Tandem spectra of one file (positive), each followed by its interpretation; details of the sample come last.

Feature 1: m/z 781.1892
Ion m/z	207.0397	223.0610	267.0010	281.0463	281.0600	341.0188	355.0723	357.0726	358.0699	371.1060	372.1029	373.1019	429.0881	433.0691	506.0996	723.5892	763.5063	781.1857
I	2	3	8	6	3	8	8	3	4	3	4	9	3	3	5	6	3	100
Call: Unassigned. Retention 9.8 min.

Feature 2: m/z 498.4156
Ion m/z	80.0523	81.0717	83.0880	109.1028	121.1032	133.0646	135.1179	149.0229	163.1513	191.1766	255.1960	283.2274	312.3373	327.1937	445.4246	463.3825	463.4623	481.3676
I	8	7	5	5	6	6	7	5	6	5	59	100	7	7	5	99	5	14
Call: Level 3: DG 12:1_14:1 | C29H52O5 | [M+NH4]+. Retention 9.8 min.
Peak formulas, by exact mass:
133.0646 = C9H9O+
135.1179 = C10H15+
149.0229 = C8H5O3+
255.1960 = C15H27O3+
283.2274 = C17H31O3+
463.3825 = C29H51O4+

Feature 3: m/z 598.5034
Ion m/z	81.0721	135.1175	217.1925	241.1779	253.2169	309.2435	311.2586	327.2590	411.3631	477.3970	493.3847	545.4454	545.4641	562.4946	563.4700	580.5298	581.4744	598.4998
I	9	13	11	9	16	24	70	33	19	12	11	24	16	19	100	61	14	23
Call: Ion formula C35H68NO6+; adduct and structure open. Estimated probability 0.94. Retention 10.0 min.
Peak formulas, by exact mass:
135.1175 = C10H15+
253.2169 = C16H29O2+
309.2435 = C19H33O3+
311.2586 = C19H35O3+
327.2590 = C22H33NO+•
563.4700 = C35H63O5+
581.4744 = C35H65O6+
598.4998 = precursor

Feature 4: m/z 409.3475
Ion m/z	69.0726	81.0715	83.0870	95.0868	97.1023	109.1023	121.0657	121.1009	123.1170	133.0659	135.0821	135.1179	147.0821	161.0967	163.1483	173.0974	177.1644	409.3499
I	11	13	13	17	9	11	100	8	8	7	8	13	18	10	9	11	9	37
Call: C29H45O+; most likely C29H44O as [M+H]+. No structure assigned. Estimated probability 0.91. Retention 10.0 min.
Ranked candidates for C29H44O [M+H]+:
14% C=C(C)C(CC)CCC(C)C1CCC2C3CCC4=CC(=O)C=CC4(C)C3CCC12C (in silico)
86% none of these
Peak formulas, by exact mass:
95.0868 = C7H11+
97.1023 = C7H13+
109.1023 = C8H13+
121.0657 = C8H9O+
121.1009 = C9H13+
123.1170 = C9H15+
133.0659 = C9H9O+
135.1179 = C10H15+
161.0967 = C11H13O+
163.1483 = C12H19+
173.0974 = C12H13O+
177.1644 = C13H21+
409.3499 = precursor

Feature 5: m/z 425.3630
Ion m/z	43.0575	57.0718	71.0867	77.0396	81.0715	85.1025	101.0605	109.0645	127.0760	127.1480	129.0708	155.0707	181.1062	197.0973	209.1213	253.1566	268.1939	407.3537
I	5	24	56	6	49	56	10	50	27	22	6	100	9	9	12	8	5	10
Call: Formula C26H48O4, ion [M+H]+. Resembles DINCH (CC(C)CCCCCCOC(=O)C1CCCCC1C(=O)OCCCCCCC(C)C) but not peak for peak; possibly an isomer. Retention 10.0 min.
Peak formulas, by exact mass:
71.0867 = C5H11+
85.1025 = C6H13+
109.0645 = C7H9O+
127.0760 = C7H11O2+
127.1480 = C9H19+
155.0707 = C8H11O3+

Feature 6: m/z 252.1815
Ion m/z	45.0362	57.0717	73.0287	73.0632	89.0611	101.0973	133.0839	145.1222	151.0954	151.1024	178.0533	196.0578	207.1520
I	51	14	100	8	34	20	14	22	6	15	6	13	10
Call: Ion formula C11H26NO5+; adduct and structure open. This ion alone may not settle the call. Estimated probability 0.97. Retention 10.0 min.
Peak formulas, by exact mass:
73.0287 = C3H5O2+
89.0611 = C4H9O2+
101.0973 = C6H13O+
145.1222 = C8H17O2+

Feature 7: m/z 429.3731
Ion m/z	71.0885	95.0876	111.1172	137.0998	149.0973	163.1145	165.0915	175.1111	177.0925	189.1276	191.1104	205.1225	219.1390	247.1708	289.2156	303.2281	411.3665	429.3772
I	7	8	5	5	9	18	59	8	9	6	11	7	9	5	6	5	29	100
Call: Ion formula C29H49O2+; adduct and structure open. Estimated probability 0.99. Retention 10.1 min.
Ranked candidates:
12% Cc1c(C)c2c(c(C)c1O)C=CC(C)(CCCC(C)CCCC(C)CCCC(C)C)O2 as [M+H]+
9% Tocopherylquinone, CC1=C(C)C(=O)C(CCC(C)(O)CCCC(C)CCCC(C)CCCC(C)C)=C(C)C1=O as [M+H-H2O]+
4% Cc1c(C)c2c(c(C)c1O)CCC(C)(CCCC(C)CCCC(C)CCCC(C)(C)O)O2 as [M+H-H2O]+
3% 13-hydroxy-alpha-tocopherol, Cc1c(C)c2c(c(C)c1O)CCC(C)(CCCC(C)CCCC(C)CCCC(C)CO)O2 as [M+H-H2O]+
72% none of these
Peak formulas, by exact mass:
111.1172 = C8H15+
149.0973 = C10H13O+
165.0915 = C10H13O2+
175.1111 = C12H15O+
177.0925 = C11H13O2+
189.1276 = C13H17O+
205.1225 = C13H17O2+
219.1390 = C14H19O2+
247.1708 = C16H23O2+
289.2156 = C19H29O2+
429.3772 = precursor

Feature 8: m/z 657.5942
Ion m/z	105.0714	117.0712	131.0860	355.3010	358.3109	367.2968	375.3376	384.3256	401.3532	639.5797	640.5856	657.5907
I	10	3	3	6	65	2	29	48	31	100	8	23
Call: Best ion formula, uncertain: C42H77N2O3+. Estimated probability 0.85. Retention 10.1 min.
Peak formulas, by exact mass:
105.0714 = C8H9+
355.3010 = C25H39O+
358.3109 = C24H40NO+
375.3376 = C24H43N2O+
384.3256 = C26H42NO+
401.3532 = C26H45N2O+
639.5797 = C42H75N2O2+
657.5907 = precursor

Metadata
Source given for the study: unidentified soil organisms
Acquired on: TripleTOF 5600
This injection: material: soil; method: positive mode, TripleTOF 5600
Project: Nitrogen deposition soil samples
Keywords: untargeted soil metabolomics
